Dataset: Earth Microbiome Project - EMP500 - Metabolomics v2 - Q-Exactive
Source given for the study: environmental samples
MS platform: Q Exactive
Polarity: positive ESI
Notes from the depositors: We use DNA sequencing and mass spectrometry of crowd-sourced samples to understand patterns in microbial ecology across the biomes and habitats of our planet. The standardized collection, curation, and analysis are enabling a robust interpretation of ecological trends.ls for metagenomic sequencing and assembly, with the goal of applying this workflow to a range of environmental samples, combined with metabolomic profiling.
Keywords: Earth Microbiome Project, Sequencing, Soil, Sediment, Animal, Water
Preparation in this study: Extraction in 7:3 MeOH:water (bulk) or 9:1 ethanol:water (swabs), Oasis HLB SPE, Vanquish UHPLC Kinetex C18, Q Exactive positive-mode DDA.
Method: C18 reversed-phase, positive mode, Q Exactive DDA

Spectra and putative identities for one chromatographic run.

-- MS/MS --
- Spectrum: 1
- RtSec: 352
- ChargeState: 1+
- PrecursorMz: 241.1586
* pk 67.0546 3 = C5H7+
* pk 81.0700 3 = C6H9+
* pk 91.0542 4 = C7H7+
* pk 93.0699 4 = C7H9+
* pk 117.0698 6 = C9H9+
* pk 119.0855 5 = C9H11+
* pk 129.0698 8 = C10H9+
* pk 131.0856 11 = C10H11+
* pk 133.1011 3 = C10H13+
* pk 143.0854 9 = C11H11+ (C6H10O lost)
* pk 145.1010 5 = C11H13+ (C6H8O lost)
* pk 155.0854 6 = C12H11+ (C5H10O lost)
* pk 157.1011 15 = C12H13+ (C5H8O lost)
* pk 159.0805 4 = C11H11O+ (C6H10 lost)
* pk 159.1169 4 = C12H15+ (C5H6O lost)
* pk 167.0855 5 = C13H11+ (C4H10O lost)
* pk 169.1012 8 = C13H13+ (C4H8O lost)
* pk 171.1168 12 = C13H15+ (C4H6O lost)
* pk 181.1011 15 = C14H13+ (C3H8O lost)
* pk 185.0961 12 = C13H13O+ (C4H8 lost)
* pk 185.1323 8 = C14H17+ (C3H4O lost)
* pk 195.1167 9 = C15H15+ (C2H6O lost)
* pk 197.1324 18 = C15H17+ (C2H4O lost)
* pk 199.1115 8 = C14H15O+ (C3H6 lost)
* pk 199.1480 8 = C15H19+ (C2H2O lost)
* pk 213.1637 10 = C16H21+ (CO lost)
* pk 223.1481 28 = C17H19+ (H2O lost)
* pk 241.1587 100 = precursor
Assignment: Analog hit: 8a-methyl-3,5-dimethylidene-dodecahydronaphtho[2,3-b]furan-2-one | C=C1C(=O)OC2CC3(C)CCCC(=C)C3CC12 | [M+H-H2O]+ | delta +26.0157 | +C2H2. That gives C17H21O+. Likely change: C2H2 more (two carbons and a double bond). The link is tentative.

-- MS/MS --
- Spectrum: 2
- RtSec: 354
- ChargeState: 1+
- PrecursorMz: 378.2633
* pk 67.0546 81 = C5H7+
* pk 69.0702 31 = C5H9+
* pk 79.0545 70 = C6H7+
* pk 81.0701 97 = C6H9+
* pk 85.0285 51 = C4H5O2+
* pk 91.0543 94 = C7H7+
* pk 93.0699 88 = C7H9+
* pk 95.0856 65 = C7H11+
* pk 105.0699 94 = C8H9+
* pk 107.0855 48 = C8H11+
* pk 109.1012 37 = C8H13+
* pk 117.0699 92 = C9H9+
* pk 119.0856 70 = C9H11+
* pk 121.1012 42 = C9H13+
* pk 128.0706 50
* pk 129.0698 57 = C10H9+
* pk 131.0856 100 = C10H11+
* pk 133.1012 57 = C10H13+
* pk 141.0699 40 = C11H9+
* pk 143.0856 74 = C11H11+
* pk 145.1012 72 = C11H13+
* pk 155.0855 41 = C12H11+
* pk 157.1011 46 = C12H13+
* pk 159.1169 43 = C12H15+
* pk 169.1013 42 = C13H13+
* pk 171.1169 45 = C13H15+
* pk 173.1328 32 = C13H17+
* pk 181.1011 33 = C14H13+
Assignment: Composition C22H36NO4+; not identified further.

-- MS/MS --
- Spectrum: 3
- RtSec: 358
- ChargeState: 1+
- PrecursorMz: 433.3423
* pk 67.0546 4 = C5H7+
* pk 79.0544 3 = C6H7+
* pk 81.0700 4 = C6H9+
* pk 84.0809 100 = C5H10N+
* pk 91.0542 6 = C7H7+
* pk 93.0698 4 = C7H9+
* pk 95.0855 4 = C7H11+
* pk 105.0699 5 = C8H9+
* pk 119.0855 5 = C9H11+
* pk 128.0706 3 = C6H10NO2+
* pk 129.1022 43 = C6H13N2O+
* pk 130.0862 40 = C6H12NO2+
* pk 133.1012 4 = C10H13+
* pk 147.1127 21 = C6H15N2O2+
* pk 148.0037 4
* pk 203.1795 3 = C15H23+
* pk 433.3422 29 = precursor
Assignment: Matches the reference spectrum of FA 20:4 amide of lysine: C26H44N2O3, ion [M+H]+. (N-acyl amide)

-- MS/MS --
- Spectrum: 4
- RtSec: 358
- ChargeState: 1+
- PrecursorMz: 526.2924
* pk 55.0547 5 = C4H7+
* pk 57.0340 4 = C3H5O+
* pk 67.0546 24 = C5H7+
* pk 69.0702 4 = C5H9+
* pk 79.0544 23 = C6H7+
* pk 81.0700 20 = C6H9+
* pk 91.0542 21 = C7H7+
* pk 93.0699 24 = C7H9+
* pk 95.0855 14 = C7H11+
* pk 105.0698 16 = C8H9+
* pk 107.0855 11 = C8H11+
* pk 109.1012 4
* pk 117.0698 10 = C9H9+
* pk 119.0856 13 = C9H11+
* pk 121.1011 7 = C9H13+
* pk 129.0698 4 = C10H9+
* pk 131.0855 12 = C10H11+
* pk 133.1012 10 = C10H13+
* pk 143.0856 5 = C11H11+
* pk 145.1010 7 = C11H13+
* pk 147.1168 5 = C11H15+
* pk 157.1013 4 = C12H13+
* pk 159.1170 5 = C12H15+
* pk 184.0735 5
* pk 385.2737 100 = C25H37O3+
Assignment: Fragments are those of a lysophosphatidylethanolamine. Mass fits LPE 22:6, C27H44NO7P, as [M+H]+. The chain is known only by its carbons and double bonds.

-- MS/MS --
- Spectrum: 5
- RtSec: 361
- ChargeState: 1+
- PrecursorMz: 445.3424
* pk 67.0545 5
* pk 79.0542 4 = C6H7+
* pk 81.0701 5 = C6H9+
* pk 84.0809 100 = C5H10N+
* pk 91.0541 5 = C7H7+
* pk 93.0698 6 = C7H9+
* pk 95.0856 4 = C7H11+
* pk 105.0700 6 = C8H9+
* pk 107.0853 3 = C8H11+
* pk 117.0699 4 = C9H9+
* pk 119.0854 4 = C9H11+
* pk 129.1021 43 = C6H13N2O+
* pk 131.0855 5 = C10H11+
* pk 142.0862 6
* pk 144.1018 54 = C7H14NO2+
* pk 145.1012 4 = C11H13+
* pk 161.1284 19 = C7H17N2O2+
* pk 445.3431 40 = precursor
Assignment: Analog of FA 20:5 amide of lysine; mass difference +14.0157, +CH2. Likely C27H44N2O3, observed as [M+H]+. Most simply one more CH2 (methylated form or homolog), position undetermined. Treat the relationship as a lead only.

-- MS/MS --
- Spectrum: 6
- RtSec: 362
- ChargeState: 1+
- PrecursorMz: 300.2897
* pk 56.0500 14 = C3H6N+
* pk 67.0546 21 = C5H7+
* pk 69.0702 15 = C5H9+
* pk 79.0544 15 = C6H7+
* pk 81.0700 28 = C6H9+
* pk 91.0542 21 = C7H7+
* pk 93.0699 23 = C7H9+
* pk 95.0855 28 = C7H11+
* pk 105.0698 17 = C8H9+
* pk 107.0855 20 = C8H11+
* pk 117.0698 35
* pk 119.0854 19 = C9H11+
* pk 121.1011 19 = C9H13+
* pk 129.0698 13
* pk 131.0855 34
* pk 133.1011 19 = C10H13+
* pk 145.1011 30
* pk 157.1011 13
* pk 159.1169 23
* pk 171.1166 12
* pk 173.1324 24
* pk 187.1480 16
* pk 241.2162 78 = C15H29O2+ (C3H9N lost)
* pk 252.2686 16 = C17H34N+ (CH4O2 lost)
* pk 264.2683 14 = C18H34N+ (2 H2O lost)
* pk 282.2790 100 = C18H36NO+ (H2O lost)
* pk 283.2055 15
* pk 300.2898 20 = precursor
Assignment: C18H38NO2+; most likely C18H37NO2 as [M+H]+. No structure assigned.

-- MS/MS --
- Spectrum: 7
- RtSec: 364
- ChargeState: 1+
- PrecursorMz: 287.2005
* pk 81.0700 11 = C6H9+
* pk 91.0542 14 = C7H7+
* pk 93.0699 15 = C7H9+
* pk 105.0698 12 = C8H9+
* pk 107.0855 10 = C8H11+
* pk 117.0698 23 = C9H9+
* pk 119.0855 15 = C9H11+
* pk 121.1011 9 = C9H13+
* pk 129.0698 12 = C10H9+
* pk 131.0855 30 = C10H11+
* pk 133.1010 10 = C10H13+
* pk 143.0856 15 = C11H11+
* pk 145.1012 27 = C11H13+
* pk 157.1012 20 = C12H13+
* pk 159.1168 19 = C12H15+
* pk 171.1168 16 = C13H15+
* pk 173.1324 12 = C13H17+
* pk 181.1011 10
* pk 185.1324 10 = C14H17+
* pk 197.1326 11
* pk 199.1114 11 = C14H15O+ (C5H12O lost)
* pk 199.1480 32 = C15H19+ (C4H8O2 lost)
* pk 213.1637 12
* pk 223.1478 15 = C17H19+ (C2H8O2 lost)
* pk 227.1794 11 = C17H23+ (C2H4O2 lost)
* pk 241.1587 25 = C17H21O+ (C2H6O lost)
* pk 269.1899 11 = C19H25O+ (H2O lost)
* pk 287.2009 100 = precursor
Assignment: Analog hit: FA 20:5;O | [M+H-H2O]+ | delta -14.0157 | -CH2. That gives C19H27O2+. The link is tentative.

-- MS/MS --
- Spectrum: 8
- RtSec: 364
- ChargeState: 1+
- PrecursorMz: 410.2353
* pk 67.0546 6
* pk 81.0700 8 = C6H9+
* pk 93.0699 6 = C7H9+
* pk 95.0854 8 = C7H11+
* pk 105.0698 7 = C8H9+
* pk 107.0854 5 = C8H11+
* pk 109.1011 5 = C8H13+
* pk 117.0698 5 = C9H9+
* pk 119.0855 7 = C9H11+
* pk 121.1011 7 = C9H13+
* pk 126.0219 100 = C2H8NO3S+
* pk 131.0854 9 = C10H11+
* pk 133.1011 8 = C10H13+
* pk 135.1167 9 = C10H15+
* pk 145.1013 7 = C11H13+
* pk 147.1168 8 = C11H15+
* pk 148.0038 69
* pk 159.1167 9 = C12H15+
* pk 161.1324 8 = C12H17+
* pk 173.1323 8 = C13H17+
* pk 175.1482 7 = C13H19+
* pk 183.1167 6 = C14H15+
* pk 185.1322 6 = C14H17+
* pk 187.1479 12 = C14H19+
* pk 201.1636 13 = C15H21+
* pk 267.2107 19 = C20H27+
* pk 285.2211 35 = C20H29O+
* pk 410.2353 40 = precursor
Assignment: Lipid FA 20:5 amide of taurine (C22H35NO4S, [M+H]+), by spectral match. The chain is known only by its carbons and double bonds.
